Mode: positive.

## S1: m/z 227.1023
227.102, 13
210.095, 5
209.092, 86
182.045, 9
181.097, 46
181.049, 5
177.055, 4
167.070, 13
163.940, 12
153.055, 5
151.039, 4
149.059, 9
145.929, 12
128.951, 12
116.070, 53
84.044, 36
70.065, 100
[M+H]+ of C10H14N2O4. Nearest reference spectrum PyroGlu-Pro, O=C1CCC(C(=O)N2CCCC2C(=O)O)N1; the fit is partial, so an isomer is as likely. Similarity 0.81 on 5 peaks. RT 2.2 min.
Assigned peaks: 227.102 precursor; 209.092 C10H13N2O3+ (H2O lost); 181.097 C9H13N2O2+ (CH2O2 lost); 116.070 C5H10NO2+; 84.044 C4H6NO+; 70.065 C4H8N+

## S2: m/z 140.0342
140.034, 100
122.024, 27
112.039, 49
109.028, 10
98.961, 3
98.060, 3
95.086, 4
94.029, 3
Likely formula C6H5NO3 ([M+H]+, ion C6H6NO3+). (p = 0.98). RT 2.1 min.
Assigned peaks: 140.034 precursor; 122.024 C6H4NO2+ (H2O lost); 112.039 C5H6NO2+ (CO lost); 94.029 C5H4NO+ (CH2O2 lost)
Structure candidates for C6H5NO3 [M+H]+, most likely first: 5-Hydroxypicolinic acid, O=C(O)c1ccc(O)cn1, p=16%; 2-oxo-3H-pyridine-6-carboxylic acid, O=C1CC=CC(C(=O)O)=N1, p=3%; none of these, p=81%

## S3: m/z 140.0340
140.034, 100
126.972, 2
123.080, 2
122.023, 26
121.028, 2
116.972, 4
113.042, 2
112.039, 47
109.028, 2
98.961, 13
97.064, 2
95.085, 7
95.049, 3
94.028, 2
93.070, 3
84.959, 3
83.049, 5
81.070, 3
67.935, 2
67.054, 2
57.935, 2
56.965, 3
Likely formula C6H5NO3 ([M+H]+, ion C6H6NO3+). (p = 0.98). RT 2.3 min.
Assigned peaks: 140.034 precursor; 122.023 C6H4NO2+ (H2O lost); 112.039 C5H6NO2+ (CO lost); 94.028 C5H4NO+ (CH2O2 lost)
Structure candidates for C6H5NO3 [M+H]+, most likely first: 5-Hydroxypicolinic acid, O=C(O)c1ccc(O)cn1, p=16%; 2-oxo-3H-pyridine-6-carboxylic acid, O=C1CC=CC(C(=O)O)=N1, p=3%; none of these, p=81%

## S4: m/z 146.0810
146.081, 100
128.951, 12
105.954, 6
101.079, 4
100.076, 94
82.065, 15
Likely formula C6H11NO3 ([M+H]+, ion C6H12NO3+). Class: Carboxylic acids and derivatives. (p = 0.98). RT 2.6 min.
Assigned peaks: 146.081 precursor; 100.076 C5H10NO+ (CH2O2 lost); 82.065 C5H8N+ (CH2O2 + H2O lost)
Structure candidates for C6H11NO3 [M+H]+, most likely first: CN1CC(O)CC1C(=O)O, p=7%; O=C(O)C1CCC(O)CN1, p=6%; none of these, p=87%

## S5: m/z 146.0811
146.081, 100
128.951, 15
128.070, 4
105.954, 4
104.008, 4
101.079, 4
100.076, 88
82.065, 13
Likely formula C6H11NO3 ([M+H]+, ion C6H12NO3+). (p = 0.98). RT 2.4 min.
Assigned peaks: 146.081 precursor; 128.070 C6H10NO2+ (H2O lost); 100.076 C5H10NO+ (CH2O2 lost); 82.065 C5H8N+ (CH2O2 + H2O lost)
Structure candidates for C6H11NO3 [M+H]+, most likely first: CN1CC(O)CC1C(=O)O, p=7%; O=C(O)C1CCC(O)CN1, p=6%; none of these, p=87%

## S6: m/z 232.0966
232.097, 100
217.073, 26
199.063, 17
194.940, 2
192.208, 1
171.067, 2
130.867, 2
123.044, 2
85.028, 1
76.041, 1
Likely formula C13H13NO3 ([M+H]+, ion C13H14NO3+). (p = 0.94). RT 2.6 min.
Assigned peaks: 232.097 precursor; 217.073 C12H11NO3+•; 199.063 C12H9NO2+•; 123.044 C7H7O2+; 85.028 C4H5O2+
Structure candidates for C13H13NO3 [M+H]+, most likely first: COc1ccc2cc3c(nc2c1OC)OCC3 (in silico), p=10%; none of these, p=90%

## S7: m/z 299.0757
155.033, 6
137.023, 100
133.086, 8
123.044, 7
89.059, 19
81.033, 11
Ion formula C13H15O8+; adduct and structure open. (p = 1.00). RT 2.6 min.
Assigned peaks: 155.033 C7H7O4+; 137.023 C7H5O3+; 123.044 C7H7O2+; 89.059 C4H9O2+; 81.033 C5H5O+

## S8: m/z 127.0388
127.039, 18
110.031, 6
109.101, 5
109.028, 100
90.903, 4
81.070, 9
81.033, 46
Ion formula C6H7O3+; adduct and structure open. (p = 1.00). RT 2.3 min.
Assigned peaks: 127.039 precursor; 109.028 C6H5O2+ (H2O lost); 81.033 C5H5O+ (CH2O2 lost)

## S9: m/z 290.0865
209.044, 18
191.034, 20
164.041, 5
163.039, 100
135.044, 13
Ion formula C11H16NO8+; adduct and structure open. (p = 1.00). RT 2.6 min.
Assigned peaks: 209.044 C10H9O5+ (CH7NO3 lost); 191.034 C10H7O4+ (CH9NO4 lost); 163.039 C9H7O3+; 135.044 C8H7O2+

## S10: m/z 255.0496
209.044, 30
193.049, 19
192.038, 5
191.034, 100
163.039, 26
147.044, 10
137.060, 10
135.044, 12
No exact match. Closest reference: 5,6,8-trihydroxy-3-methyl-3,4-dihydroisochromen-1-one, CC1Cc2c(O)c(O)cc(O)c2C(=O)O1 ([M+H]+ 211.0601), shifted by +43.9898 (+CO2). Formula C11H10O7, [M+H]+. The link is tentative. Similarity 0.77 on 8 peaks. RT 2.6 min.
Assigned peaks: 209.044 C10H9O5+ (CH2O2 lost); 193.049 C10H9O4+ (CH2O3 lost); 191.034 C10H7O4+ (CH2O2 + H2O lost); 163.039 C9H7O3+ (C2H4O4 lost); 147.044 C9H7O2+; 137.060 C8H9O2+; 135.044 C8H7O2+

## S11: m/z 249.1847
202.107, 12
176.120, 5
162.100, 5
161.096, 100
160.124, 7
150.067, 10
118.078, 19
Ion formula C16H25O2+; adduct and structure open. Possibly formed in the source. (p = 0.98). RT 2.4 min.
Assigned peaks: 161.096 C11H13O+ (C5H12O lost); 118.078 C9H10+•

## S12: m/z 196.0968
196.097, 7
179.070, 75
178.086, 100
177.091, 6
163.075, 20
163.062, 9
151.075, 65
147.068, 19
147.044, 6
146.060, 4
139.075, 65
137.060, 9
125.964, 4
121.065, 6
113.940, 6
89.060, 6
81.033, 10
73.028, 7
Likely formula C10H13NO3 ([M+H]+, ion C10H14NO3+). (p = 0.92). RT 2.1 min.
Assigned peaks: 196.097 precursor; 179.070 C10H11O3+ (NH3 lost); 178.086 C10H12NO2+ (H2O lost); 151.075 C9H11O2+ (CH3NO lost); 147.068 C9H9NO+•; 147.044 C9H7O2+ (CH7NO lost); 146.060 C9H8NO+ (CH6O2 lost); 139.075 C8H11O2+ (C2H3NO lost); 137.060 C8H9O2+ (C2H5NO lost); 121.065 C8H9O+ (C2H5NO2 lost); 89.060 C4H9O2+; 81.033 C5H5O+; 73.028 C3H5O2+
Structure candidates for C10H13NO3 [M+H]+, most likely first: 2-amino-1-(3,4-dimethoxyphenyl)ethanone, COc1ccc(C(=O)CN)cc1OC, p=19%; 2-amino-1-(2,5-dimethoxyphenyl)ethanone, COc1ccc(OC)c(C(=O)CN)c1, p=14%; none of these, p=67%

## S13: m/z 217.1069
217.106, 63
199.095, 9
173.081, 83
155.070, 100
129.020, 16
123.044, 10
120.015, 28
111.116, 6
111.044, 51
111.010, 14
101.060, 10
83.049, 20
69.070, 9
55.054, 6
Ion formula C10H17O5+; adduct and structure open. (p = 0.99). RT 2.6 min.
Assigned peaks: 217.106 precursor; 199.095 C10H15O4+ (H2O lost); 173.081 C8H13O4+ (C2H4O lost); 155.070 C8H11O3+ (C2H6O2 lost); 123.044 C7H7O2+ (C3H10O3 lost); 111.116 C8H15+; 111.044 C6H7O2+; 101.060 C5H9O2+; 83.049 C5H7O+; 69.070 C5H9+; 55.054 C4H7+

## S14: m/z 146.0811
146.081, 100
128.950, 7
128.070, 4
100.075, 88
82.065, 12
Likely formula C6H11NO3 ([M+H]+, ion C6H12NO3+). (p = 0.98). RT 2.2 min.
Assigned peaks: 146.081 precursor; 128.070 C6H10NO2+ (H2O lost); 100.075 C5H10NO+ (CH2O2 lost); 82.065 C5H8N+ (CH2O2 + H2O lost)
Structure candidates for C6H11NO3 [M+H]+, most likely first: CN1CC(O)CC1C(=O)O, p=7%; O=C(O)C1CCC(O)CN1, p=6%; none of these, p=87%

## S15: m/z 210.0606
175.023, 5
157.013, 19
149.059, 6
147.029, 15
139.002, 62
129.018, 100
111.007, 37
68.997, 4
Putatively Citric acid (C6H8O7, [M+NH4]+): OC(=O)C(O)(CC(=O)O)CC(=O)O. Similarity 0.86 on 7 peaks. RT 2.0 min.
Assigned peaks: 175.023 C6H7O6+ (H2O + NH3 lost); 157.013 C6H5O5+ (2 H2O + NH3 lost); 147.029 C5H7O5+ (CH5NO2 lost); 129.018 C5H5O4+ (CH7NO3 lost); 111.007 C5H3O3+ (CH9NO4 lost); 68.997 C3HO2+

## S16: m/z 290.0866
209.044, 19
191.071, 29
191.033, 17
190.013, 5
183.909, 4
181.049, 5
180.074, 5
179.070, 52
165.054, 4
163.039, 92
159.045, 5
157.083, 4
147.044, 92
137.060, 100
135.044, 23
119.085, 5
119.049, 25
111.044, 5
Best ion formula, uncertain: C11H16NO8+. (p = 0.80). RT 2.4 min.
Assigned peaks: 209.044 C10H9O5+ (CH7NO3 lost); 191.033 C10H7O4+ (CH9NO4 lost); 181.049 C9H9O4+; 179.070 C10H11O3+; 165.054 C9H9O3+; 163.039 C9H7O3+; 159.045 C10H7O2+; 147.044 C9H7O2+; 137.060 C8H9O2+; 135.044 C8H7O2+; 119.085 C9H11+; 119.049 C8H7O+; 111.044 C6H7O2+

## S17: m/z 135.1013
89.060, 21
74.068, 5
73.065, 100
Ion formula C6H15O3+; adduct and structure open. (p = 1.00). RT 2.3 min.
Assigned peaks: 89.060 C4H9O2+ (C2H6O lost); 73.065 C4H9O+ (C2H6O2 lost)

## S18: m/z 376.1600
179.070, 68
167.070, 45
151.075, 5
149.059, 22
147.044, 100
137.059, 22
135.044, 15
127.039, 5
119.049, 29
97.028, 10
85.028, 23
Likely formula C16H22O9 ([M+NH4]+, ion C16H26NO9+). (p = 0.99). RT 2.3 min.
Assigned peaks: 179.070 C10H11O3+; 167.070 C9H11O3+; 151.075 C9H11O2+; 149.059 C9H9O2+; 147.044 C9H7O2+; 137.059 C8H9O2+; 135.044 C8H7O2+; 127.039 C6H7O3+; 119.049 C8H7O+; 97.028 C5H5O2+; 85.028 C4H5O2+
Structure candidates for C16H22O9 [M+NH4]+, most likely first: COc1cc(C2OC3OC(CO)C(O)C(O)C3OC2CO)ccc1O, p=4%; COc1cc(C2OC2CO)ccc1OC1OC(CO)C(O)C(O)C1O (in silico), p=4%; COc1cc(C2OC3C(OC2CO)OC(CO)C(O)C3O)ccc1O, p=3%; none of these, p=89%

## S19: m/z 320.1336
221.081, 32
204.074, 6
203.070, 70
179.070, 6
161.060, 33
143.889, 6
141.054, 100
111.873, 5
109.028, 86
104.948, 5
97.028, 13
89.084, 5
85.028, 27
Ion formula C13H22NO8+; adduct and structure open. (p = 0.99). RT 2.2 min.
Assigned peaks: 221.081 C12H13O4+ (CH9NO4 lost); 203.070 C12H11O3+; 179.070 C10H11O3+; 161.060 C10H9O2+; 141.054 C7H9O3+; 109.028 C6H5O2+; 97.028 C5H5O2+; 85.028 C4H5O2+

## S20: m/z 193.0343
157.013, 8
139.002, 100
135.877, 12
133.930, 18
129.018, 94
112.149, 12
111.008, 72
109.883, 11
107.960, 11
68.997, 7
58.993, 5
[M+H]+ of Citric acid (C6H8O7); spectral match. O=C(O)CC(O)(CC(=O)O)C(=O)O. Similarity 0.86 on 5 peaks. RT 2.0 min.
Assigned peaks: 157.013 C6H5O5+ (2 H2O lost); 129.018 C5H5O4+ (CH2O2 + H2O lost); 111.008 C5H3O3+ (CH6O4 lost); 68.997 C3HO2+

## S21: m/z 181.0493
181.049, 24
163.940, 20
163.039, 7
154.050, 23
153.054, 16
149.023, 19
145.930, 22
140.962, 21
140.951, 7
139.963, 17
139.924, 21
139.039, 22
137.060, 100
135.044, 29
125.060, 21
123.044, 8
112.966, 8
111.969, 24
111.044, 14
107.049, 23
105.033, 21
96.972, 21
Ion formula C9H9O4+; adduct and structure open. (p = 0.99). RT 2.2 min.
Assigned peaks: 181.049 precursor; 163.039 C9H7O3+ (H2O lost); 153.054 C8H9O3+ (CO lost); 149.023 C8H5O3+ (CH4O lost); 139.039 C7H7O3+ (C2H2O lost); 137.060 C8H9O2+ (CO2 lost); 135.044 C8H7O2+ (CH2O2 lost); 125.060 C7H9O2+ (C2O2 lost); 123.044 C7H7O2+ (C2H2O2 lost); 111.044 C6H7O2+ (C3H2O2 lost); 107.049 C7H7O+ (C2H2O3 lost); 105.033 C7H5O+ (C2H4O3 lost)

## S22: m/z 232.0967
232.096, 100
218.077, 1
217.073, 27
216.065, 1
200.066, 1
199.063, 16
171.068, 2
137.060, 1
Likely formula C13H13NO3 ([M+H]+, ion C13H14NO3+). (p = 0.95). RT 2.2 min.
Assigned peaks: 232.096 precursor; 217.073 C12H11NO3+•; 216.065 C12H10NO3+ (CH4 lost); 199.063 C12H9NO2+•; 137.060 C8H9O2+ (C5H5NO lost)
Structure candidates for C13H13NO3 [M+H]+, most likely first: COc1ccc2cc3c(nc2c1OC)OCC3 (in silico), p=10%; none of these, p=90%

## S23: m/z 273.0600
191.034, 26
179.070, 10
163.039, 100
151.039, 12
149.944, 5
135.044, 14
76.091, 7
Ion formula C11H13O8+; adduct and structure open. (p = 0.99). RT 2.4 min.
Assigned peaks: 191.034 C10H7O4+ (CH6O4 lost); 163.039 C9H7O3+; 151.039 C8H7O3+; 135.044 C8H7O2+

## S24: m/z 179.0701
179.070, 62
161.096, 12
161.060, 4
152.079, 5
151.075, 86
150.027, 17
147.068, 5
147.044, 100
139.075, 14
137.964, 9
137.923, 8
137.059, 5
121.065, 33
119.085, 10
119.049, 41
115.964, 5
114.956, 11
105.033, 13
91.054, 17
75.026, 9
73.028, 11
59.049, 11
Ion formula C10H11O3+; adduct and structure open. (p = 1.00). RT 2.0 min.
Assigned peaks: 179.070 precursor; 161.060 C10H9O2+ (H2O lost); 151.075 C9H11O2+ (CO lost); 147.044 C9H7O2+ (CH4O lost); 137.059 C8H9O2+ (C2H2O lost); 121.065 C8H9O+ (C2H2O2 lost); 119.049 C8H7O+ (C2H4O2 lost); 105.033 C7H5O+ (C3H6O2 lost); 91.054 C7H7+ (C3H4O3 lost); 73.028 C3H5O2+; 59.049 C3H7O+

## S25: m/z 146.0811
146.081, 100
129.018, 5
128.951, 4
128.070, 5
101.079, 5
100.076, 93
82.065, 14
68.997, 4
Likely formula C6H11NO3 ([M+H]+, ion C6H12NO3+). (p = 0.96). RT 2.1 min.
Assigned peaks: 146.081 precursor; 128.070 C6H10NO2+ (H2O lost); 100.076 C5H10NO+ (CH2O2 lost); 82.065 C5H8N+ (CH2O2 + H2O lost); 68.997 C3HO2+ (C3H11NO lost)
Structure candidates for C6H11NO3 [M+H]+, most likely first: CN1CC(O)CC1C(=O)O, p=7%; O=C(O)C1CCC(O)CN1, p=6%; none of these, p=87%

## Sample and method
Listed for the study as a whole: Aspergillaceae sp., Meruliaceae sp.
Acquired on: Q Exactive Plus
Material: unwetted wood shavings
Extract: 50/50 methanol/water
Project: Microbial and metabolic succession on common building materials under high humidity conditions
Tags: metabolomics, built environment, wood
